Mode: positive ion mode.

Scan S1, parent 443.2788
data = {181.1222: (100, "C11H17O2+"), 121.1013: 56, 341.2108: (15, "C22H29O3+"), 285.1483: (6, "C18H21O3+"), 231.1378: (6, "C15H19O2+"), 95.0859: (5, "C7H11+"), 109.1015: (4, "C8H13+"), 331.1536: 4, 81.0705: 4, 135.1167: 3, 163.1116: 3, 390.3089: 3, 313.1435: 3, 107.0858: 3, 93.0704: 3, 278.1834: 3, 250.1882: 3, 139.0752: 3, 105.0702: 3, 313.2151: 3, 133.1012: 3, 83.0861: 3}
-> The ion is C27H39O5+. Estimated probability 0.97. Retention 635 s.

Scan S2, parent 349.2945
data = {89.0602: 100, 95.0860: (42, "C7H11+"), 81.0704: (36, "C6H9+"), 133.0860: 35, 109.1015: (32, "C8H13+"), 85.1017: (23, "C6H13+"), 195.1227: (20, "C8H19O5+"), 121.1014: 19, 123.1169: (16, "C9H15+"), 107.0858: (15, "C8H11+"), 93.0704: (15, "C7H9+"), 331.2633: 14, 135.1169: (14, "C10H15+"), 83.0861: (13, "C6H11+"), 97.1016: (13, "C7H13+"), 179.1432: (11, "C12H19O+"), 149.1325: (10, "C11H17+"), 123.0807: 10, 133.1010: 9, 119.0857: (8, "C9H11+"), 331.3003: 8, 105.0701: (8, "C8H9+")}
-> Ion C19H41O5+, likely [M+H]+ of C19H40O5; structure open. Likely class: Organooxygen compounds. Estimated probability 0.97. Retention 639 s.
Possible structures for C19H40O5 [M+H]+ (probability): 2-[2-[2-(2-undecoxyethoxy)ethoxy]ethoxy]ethanol, CCCCCCCCCCCOCCOCCOCCOCCO, p=11% | not listed, p=89%

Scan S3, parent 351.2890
data = {95.0860: (100, "C7H11+"), 81.0705: (86, "C6H9+"), 83.0861: (79, "C6H11+"), 109.1015: (77, "C8H13+"), 97.1016: (70, "C7H13+"), 333.2790: (59, "C22H37O2+ loss of H2O"), 351.2889: (55, "C22H39O3+ (precursor)"), 121.1013: 51, 93.0703: (42, "C7H9+"), 107.0859: (42, "C8H11+"), 135.1168: (40, "C10H15+"), 123.1169: (40, "C9H15+"), 305.2841: (37, "C21H37O+ loss of CH2O2"), 149.0234: 36, 133.1012: 35, 149.1325: (32, "C11H17+"), 111.1171: (29, "C8H15+"), 147.1168: (28, "C11H15+"), 119.0857: (26, "C9H11+"), 333.2420: 25, 137.0960: (23, "C9H13O+"), 161.1324: (22, "C12H17+")}
-> The ion is C22H39O3+. Estimated probability 0.98. Retention 632 s.

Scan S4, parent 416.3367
data = {95.0859: (100, "C7H11+"), 349.2734: (90, "C22H37O3+ loss of CH9NO2"), 81.0704: (80, "C6H9+"), 109.1015: (77, "C8H13+"), 331.2627: 66, 123.1170: (47, "C9H15+"), 121.1013: 43, 321.2784: 39, 83.0861: (37, "C6H11+"), 135.1168: (36, "C10H15+"), 97.1016: (36, "C7H13+"), 335.2935: 34, 303.2680: (32, "C21H35O+"), 107.0859: (30, "C8H11+"), 149.1324: (26, "C11H17+"), 137.1324: (26, "C10H17+"), 93.0703: (24, "C7H9+"), 147.1167: (23, "C11H15+"), 381.2974: 22, 133.1011: 20, 151.1481: (19, "C11H19+"), 111.0807: (19, "C7H11O+")}
-> Ion C23H46NO5+, likely [M+NH4]+ of C23H42O5; structure open. Estimated probability 0.97. Retention 648 s.

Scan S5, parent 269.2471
data = {109.1015: (100, "C8H13+"), 123.1170: (77, "C9H15+"), 95.0860: (76, "C7H11+"), 149.1325: 50, 81.0705: (45, "C6H9+"), 121.1014: 41, 83.0861: (41, "C6H11+"), 233.2263: (40, "C17H29+ loss of 2 H2O"), 137.1325: (37, "C10H17+"), 107.0859: (36, "C8H11+"), 135.1169: (36, "C10H15+"), 97.1016: (35, "C7H13+"), 269.2476: (34, "C17H33O2+ (precursor)"), 163.1481: 34, 127.1118: (30, "C8H15O+"), 151.1481: (27, "C11H19+"), 111.1171: (27, "C8H15+"), 191.1794: (26, "C14H23+ loss of C3H10O2"), 93.0703: (21, "C7H9+"), 177.1638: 18, 165.1639: (17, "C12H21+"), 85.0653: (16, "C5H9O+")}
-> Ion C17H33O2+, likely [M+H]+ of C17H32O2; structure open. Estimated probability 0.83. Retention 635 s.

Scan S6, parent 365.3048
data = {347.2944: (100, "C23H39O2+ loss of H2O"), 95.0860: (95, "C7H11+"), 109.1015: (71, "C8H13+"), 81.0705: (69, "C6H9+"), 121.1014: 48, 123.1170: (48, "C9H15+"), 365.3052: (47, "C23H41O3+ (precursor)"), 83.0861: (43, "C6H11+"), 97.1016: (43, "C7H13+"), 107.0859: (40, "C8H11+"), 135.1170: (37, "C10H15+"), 93.0704: (37, "C7H9+"), 149.1324: (33, "C11H17+"), 133.1013: 33, 89.0602: 32, 319.2990: 30, 147.1169: (28, "C11H15+"), 119.0858: (27, "C9H11+"), 137.1325: (25, "C10H17+"), 163.1478: (20, "C12H19+"), 123.0807: 20, 137.0962: (20, "C9H13O+")}
-> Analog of FA 20:2; mass difference +56.0262, +C3H4O. That gives C23H40O3 ([M+H]+). The link is tentative. Retention 652 s.

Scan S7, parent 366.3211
data = {89.0602: 100, 133.0860: 44, 195.1227: (43, "C8H19O5+"), 349.2947: (34, "C19H41O5+ loss of NH3"), 85.1017: (18, "C6H13+"), 177.1121: 10, 151.0965: (7, "C6H15O4+"), 107.0706: (6, "C4H11O3+"), 243.2317: 4, 97.1017: 3, 83.0861: 2, 95.0861: 2, 99.1173: 2, 87.0446: 1, 81.0704: 1, 109.1014: 1, 231.1743: 1, 155.1794: 1}
-> Ion C19H44NO5+, likely [M+NH4]+ of C19H40O5; structure open. Estimated probability 0.99. Retention 638 s.
Possible structures for C19H40O5 [M+NH4]+ (probability): 2-[2-[2-(2-undecoxyethoxy)ethoxy]ethoxy]ethanol, CCCCCCCCCCCOCCOCCOCCOCCO, p=49% | not listed, p=51%

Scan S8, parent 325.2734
data = {307.2628: (100, "C20H35O2+ loss of H2O"), 95.0860: (66, "C7H11+"), 81.0705: (49, "C6H9+"), 109.1015: (43, "C8H13+"), 121.1013: 32, 135.1169: (29, "C10H15+"), 123.1170: (27, "C9H15+"), 83.0861: (26, "C6H11+"), 107.0858: (25, "C8H11+"), 97.1016: (23, "C7H13+"), 93.0704: (23, "C7H9+"), 149.1324: (21, "C11H17+"), 289.2520: 21, 163.1481: (15, "C12H19+"), 85.0654: (13, "C5H9O+"), 261.2578: 13, 133.1013: 13, 237.1120: 12, 209.1171: 12, 137.1325: (12, "C10H17+"), 189.1639: 11, 79.0549: (11, "C6H7+")}
-> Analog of FA 20:2; mass difference +15.9949, +O. Likely C20H36O3, observed as [M+H]+. Most simply an extra oxygen (hydroxylated or oxidized form), position undetermined. Treat the relationship as a lead only. Retention 648 s.

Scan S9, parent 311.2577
data = {95.0859: (100, "C7H11+"), 81.0704: (83, "C6H9+"), 109.1014: (53, "C8H13+"), 121.1013: 51, 83.0860: (47, "C6H11+"), 135.1167: (47, "C10H15+"), 97.1015: (40, "C7H13+"), 93.0703: (35, "C7H9+"), 107.0858: (34, "C8H11+"), 149.1323: (31, "C11H17+"), 293.2470: 24, 123.1169: (23, "C9H15+"), 97.0652: (20, "C6H9O+"), 163.1479: (20, "C12H19+"), 79.0547: (18, "C6H7+"), 85.1016: (16, "C6H13+"), 247.2417: (16, "C18H31+ loss of CH2O2 + H2O"), 111.0806: (16, "C7H11O+"), 139.1116: (16, "C9H15O+"), 125.0961: (15, "C8H13O+"), 111.1170: (13, "C8H15+"), 209.1170: 13}
-> The ion is C19H35O3+. Estimated probability 1.00. Retention 636 s.

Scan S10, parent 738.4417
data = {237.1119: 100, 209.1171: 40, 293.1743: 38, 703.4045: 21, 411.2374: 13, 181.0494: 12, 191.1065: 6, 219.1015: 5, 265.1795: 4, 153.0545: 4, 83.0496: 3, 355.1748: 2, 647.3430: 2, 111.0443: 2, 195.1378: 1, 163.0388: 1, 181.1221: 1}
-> Unassigned. Retention 641 s.

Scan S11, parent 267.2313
data = {95.0860: (100, "C7H11+"), 109.1015: (90, "C8H13+"), 81.0705: (69, "C6H9+"), 83.0861: (48, "C6H11+"), 123.1170: (38, "C9H15+"), 97.1016: (31, "C7H13+"), 107.0858: (30, "C8H11+"), 85.0653: (26, "C5H9O+"), 135.1168: (25, "C10H15+"), 121.1013: 25, 93.0703: (22, "C7H9+"), 119.0857: (16, "C9H11+"), 267.2315: (16, "C17H31O2+ (precursor)"), 149.1325: (14, "C11H17+"), 137.1324: (14, "C10H17+"), 147.1168: 14, 133.1012: 13, 231.2104: (13, "C17H27+ loss of 2 H2O"), 191.1794: (12, "C14H23+ loss of C3H8O2"), 151.1481: (11, "C11H19+"), 79.0548: (11, "C6H7+"), 111.1171: (11, "C8H15+")}
-> The ion is C17H31O2+. Estimated probability 0.99. Retention 627 s.

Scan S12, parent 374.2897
data = {311.2214: (100, "C18H31O4+ loss of C2H9NO"), 293.2108: (64, "C18H29O3+ loss of C2H11NO2"), 237.2211: (22, "C16H29O+"), 265.2160: (21, "C17H29O2+"), 111.0444: (19, "C6H7O2+"), 95.0860: (18, "C7H11+"), 275.2005: (14, "C18H27O2+ loss of C2H13NO3"), 81.0705: (13, "C6H9+"), 325.2368: 12, 121.1013: 12, 109.1015: (10, "C8H13+"), 135.1168: (9, "C10H15+"), 93.0704: (7, "C7H9+"), 107.0859: (7, "C8H11+"), 247.2053: (6, "C17H27O+"), 123.1170: (6, "C9H15+"), 83.0860: (5, "C6H11+"), 133.1012: 5, 97.1017: (5, "C7H13+"), 149.1324: (5, "C11H17+"), 147.1167: (4, "C11H15+"), 219.2106: 4}
-> Ion C20H40NO5+, likely [M+NH4]+ of C20H36O5; structure open. Estimated probability 0.99. Retention 651 s.

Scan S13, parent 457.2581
data = {181.0858: (100, "C10H13O3+"), 401.2320: (54, "C24H33O5+ loss of C3H4O"), 247.1326: (38, "C15H19O3+"), 125.0234: (38, "C6H5O3+"), 237.1483: (31, "C14H21O3+"), 167.1429: (26, "C11H19O+"), 153.0909: (24, "C9H13O2+"), 439.2464: 16, 209.1534: (16, "C13H21O2+"), 383.2216: (8, "C24H31O4+ loss of C3H6O2"), 125.0962: (8, "C8H13O+"), 397.2365: 7, 203.1430: (6, "C14H19O+"), 147.0803: (6, "C10H11O+"), 97.0288: 3, 95.0859: 3, 229.1218: 3, 301.1432: 3, 81.0705: 2, 303.1588: 2, 107.0859: 2, 355.2269: 2}
-> The ion is C27H37O6+. Estimated probability 1.00. Retention 649 s.

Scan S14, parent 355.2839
data = {319.2628: (100, "C21H35O2+ loss of 2 H2O"), 337.2732: 18, 95.0859: (17, "C7H11+"), 121.1013: 15, 81.0704: (15, "C6H9+"), 135.1168: (14, "C10H15+"), 291.2677: 14, 149.1324: (12, "C11H17+"), 107.0858: (11, "C8H11+"), 93.0703: (11, "C7H9+"), 109.1014: (10, "C8H13+"), 301.2522: (9, "C21H33O+ loss of 3 H2O"), 163.1480: (7, "C12H19+"), 83.0861: (7, "C6H11+"), 133.1012: 7, 97.1015: (7, "C7H13+"), 123.1169: (6, "C9H15+"), 147.1168: (6, "C11H15+"), 79.0548: (6, "C6H7+"), 119.0857: (5, "C9H11+"), 105.0702: (4, "C8H9+"), 177.1637: (4, "C13H21+")}
-> The ion is C21H39O4+. Estimated probability 1.00. Retention 633 s.

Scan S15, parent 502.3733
data = {89.0602: 100, 133.0860: 69, 121.0650: (60, "C8H9O+"), 359.2063: (46, "C18H31O7+"), 165.0910: (46, "C10H13O2+"), 291.2316: 40, 247.2056: (25, "C17H27O+"), 85.1017: (25, "C6H13+"), 485.3471: (22, "C27H49O7+ loss of NH3"), 95.0860: (17, "C7H11+"), 177.1125: 15, 81.0705: (15, "C6H9+"), 93.0704: (14, "C7H9+"), 147.0804: (14, "C10H11O+"), 109.1015: (13, "C8H13+"), 209.1169: (13, "C12H17O3+"), 431.3518: 10, 107.0859: (10, "C8H11+"), 121.1013: 10, 135.1168: (9, "C10H15+"), 149.0961: (8, "C10H13O+"), 87.0446: (8, "C4H7O2+")}
-> The ion is C27H52NO7+. Estimated probability 1.00. Retention 640 s.

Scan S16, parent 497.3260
data = {411.2528: (100, "C26H35O4+ loss of C5H10O"), 313.1796: (26, "C20H25O3+"), 385.2016: (19, "C23H29O5+"), 441.2651: (13, "C27H37O5+ loss of C4H8"), 339.1953: (13, "C22H27O3+"), 283.1331: (11, "C18H19O3+"), 355.1902: (10, "C22H27O4+"), 297.1847: (8, "C20H25O2+"), 329.1378: 7, 395.2592: (7, "C26H35O3+"), 95.0860: (7, "C7H11+"), 367.1901: (7, "C23H27O4+"), 109.1015: (6, "C8H13+"), 423.2537: (6, "C27H35O4+ loss of C4H10O"), 339.2326: (6, "C23H31O2+"), 311.2002: 5, 241.1221: (5, "C16H17O2+"), 81.0705: (5, "C6H9+"), 311.1269: 4, 255.1374: 4, 121.1014: 4, 443.3467: 4}
-> The ion is C31H45O5+. Estimated probability 0.94. Retention 649 s.

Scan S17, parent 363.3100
data = {89.0602: 100, 133.0860: 34, 195.1227: (18, "C8H19O5+"), 85.1017: (16, "C6H13+"), 151.0965: (5, "C6H15O4+"), 177.1123: 5, 107.0706: (4, "C4H11O3+"), 97.1016: 3, 363.3137: (3, "C20H43O5+ (precursor)"), 81.0704: 3, 95.0861: 2, 109.1015: 2, 83.0861: 2, 111.1172: 2, 123.1172: 1, 87.0445: 1, 135.1168: 1, 121.1013: 1, 99.1172: 1, 345.2782: 1}
-> The ion is C20H43O5+. Estimated probability 1.00. Retention 653 s.

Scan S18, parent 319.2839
data = {89.0602: 100, 151.0964: (27, "C6H15O4+"), 133.0860: 18, 85.1017: (16, "C6H13+"), 107.0706: (4, "C4H11O3+"), 97.1016: (1, "C7H13+"), 83.0860: 1}
-> [M+H]+ of C18H38O4. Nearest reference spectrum Triethylene Glycol Monododecyl Ether, CCCCCCCCCCCCOCCOCCOCCO; the fit is partial, so an isomer is as likely. Chain isomers are possible. Retention 653 s.

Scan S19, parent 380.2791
data = {251.1277: (100, "C14H19O4+"), 307.1902: (29, "C18H27O4+ loss of C4H11N"), 205.1222: (19, "C13H17O2+"), 233.1171: 10, 149.0597: (7, "C9H9O2+"), 289.1797: 4, 89.0603: 2, 85.0651: 2, 95.0861: 1, 195.1224: 1}
-> Ion C22H38NO4+, likely [M+NH4]+ of C22H34O4; structure open. Estimated probability 0.97. Retention 642 s.

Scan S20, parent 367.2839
data = {95.0860: (100, "C7H11+"), 81.0705: (83, "C6H9+"), 109.1015: (69, "C8H13+"), 349.3105: 64, 349.2728: 50, 331.2629: (48, "C22H35O2+ loss of 2 H2O"), 121.1013: 45, 135.1169: (42, "C10H15+"), 123.1170: (40, "C9H15+"), 107.0859: (37, "C8H11+"), 93.0703: (36, "C7H9+"), 83.0861: (35, "C6H11+"), 111.0443: 32, 149.1324: (27, "C11H17+"), 97.1016: (26, "C7H13+"), 89.0602: 23, 331.3002: 22, 133.1013: 20, 119.0858: (20, "C9H11+"), 321.2792: 20, 147.1166: (18, "C11H15+"), 137.1324: (17, "C10H17+")}
-> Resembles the [M+H]+ spectrum of FA 20:2 (m/z 309.2788); the precursor differs by +C2H2O2. Likely C22H38O4, observed as [M+H]+. The scaffold is a hypothesis. Retention 636 s.

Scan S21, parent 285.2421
data = {95.0860: (100, "C7H11+"), 109.1015: (71, "C8H13+"), 81.0704: (65, "C6H9+"), 83.0861: (60, "C6H11+"), 97.1016: (42, "C7H13+"), 123.1170: (33, "C9H15+"), 285.2427: (23, "C17H33O3+ (precursor)"), 249.2215: (23, "C17H29O+ loss of 2 H2O"), 149.1324: (23, "C11H17+"), 135.1169: (22, "C10H15+"), 231.2106: (21, "C17H27+ loss of 3 H2O"), 221.2262: (20, "C16H29+ loss of CH2O2 + H2O"), 111.1171: (17, "C8H15+"), 121.1013: 17, 137.1324: (16, "C10H17+"), 147.1167: (14, "C11H15+"), 107.0859: (14, "C8H11+"), 93.0703: (13, "C7H9+"), 133.1012: 11, 161.1323: 11, 267.2322: 10, 175.1481: 10}
-> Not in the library, but it fragments like 8-hydroxy-8-(3-octyloxiran-2-yl)octanoic acid (CCCCCCCCC1OC1C(O)CCCCCCC(=O)O) offset by -30.0106 = -CH2O. Ion C17H33O3+, neutral C17H32O3. Treat the relationship as a lead only. Retention 628 s.

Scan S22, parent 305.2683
data = {89.0602: 100, 151.0965: (36, "C6H15O4+"), 95.0860: (23, "C7H11+"), 85.1017: (20, "C6H13+"), 133.0860: 20, 81.0705: (17, "C6H9+"), 109.1015: (16, "C8H13+"), 121.1014: 14, 287.2372: 12, 107.0858: (12, "C8H11+"), 133.1011: 12, 93.0704: (12, "C7H9+"), 123.1171: (11, "C9H15+"), 119.0856: (11, "C9H11+"), 135.1170: (9, "C10H15+"), 147.1168: (9, "C11H15+"), 105.0703: (9, "C8H9+"), 161.1325: (9, "C12H17+"), 149.1326: (9, "C11H17+"), 287.1703: 7, 145.1012: 7, 287.2012: 7}
-> Ion C17H37O4+, likely [M+H]+ of C17H36O4; structure open. Likely class: Organooxygen compounds. Estimated probability 0.96. Retention 640 s.
Possible structures for C17H36O4 [M+H]+ (probability): 2-[2-(2-undecoxyethoxy)ethoxy]ethanol, CCCCCCCCCCCOCCOCCOCCO, p=41% | not listed, p=59%

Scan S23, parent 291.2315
data = {179.1065: (100, "C11H15O2+"), 291.2310: (56, "C19H31O2+ (precursor)"), 235.1690: (16, "C15H23O2+ loss of C4H8"), 95.0859: (15, "C7H11+"), 85.0653: (14, "C5H9O+"), 109.1015: (11, "C8H13+"), 121.1013: 10, 81.0704: (8, "C6H9+"), 93.0704: (8, "C7H9+"), 107.0860: (7, "C8H11+"), 249.1852: (7, "C16H25O2+ loss of C3H6"), 135.1169: (6, "C10H15+"), 123.1168: (6, "C9H15+"), 161.0959: (6, "C11H13O+"), 147.1168: (5, "C11H15+"), 119.0858: (5, "C9H11+"), 133.1009: 5, 161.1325: (4, "C12H17+"), 263.2363: 4, 149.1325: 4, 273.2209: 4, 79.0547: 4}
-> The ion is C19H31O2+. Estimated probability 1.00. Retention 654 s.

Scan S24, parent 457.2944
data = {181.0859: (100, "C10H13O3+"), 401.2321: (61, "C24H33O5+ loss of C4H8"), 237.1483: (37, "C14H21O3+"), 247.1327: (37, "C15H19O3+"), 125.0235: (34, "C6H5O3+"), 167.1430: (24, "C11H19O+"), 153.0910: (23, "C9H13O2+"), 209.1534: (18, "C13H21O2+"), 383.2223: (9, "C24H31O4+ loss of C4H10O"), 125.0963: (8, "C8H13O+"), 95.0860: (8, "C7H11+"), 147.0804: (7, "C10H11O+"), 203.1432: (7, "C14H19O+"), 109.1015: (6, "C8H13+"), 81.0705: (6, "C6H9+"), 439.2510: 5, 107.0860: (5, "C8H11+"), 121.1014: 5, 83.0861: (4, "C6H11+"), 123.1170: (4, "C9H15+"), 135.1171: (4, "C10H15+"), 404.3243: 4}
-> The ion is C28H41O5+. Estimated probability 0.97. Retention 650 s.

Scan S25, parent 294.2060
data = {221.1171: (100, "C13H17O3+ loss of C4H11N"), 203.1066: 43, 161.0960: (41, "C11H13O+"), 165.0546: (22, "C9H9O3+"), 179.1065: (11, "C11H15O2+"), 175.1117: (11, "C12H15O+"), 277.1798: 2, 238.1156: 2, 219.1375: 1, 163.0750: 1, 137.0598: 1}
-> The ion is C17H28NO3+. Estimated probability 1.00. Retention 638 s.

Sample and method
Source given for the study: environmental samples
Acquired on: Q Exactive
Treatment: xenobiotic mix spike
Material: seawater extracted on PPL resin
Dose: 10 ng
Setting: coastal seawater pier
Storage ph: 7
Time: 20 h
Dataset: Ocean Xenobiotoc PPL Extraction Efficiency Experiment
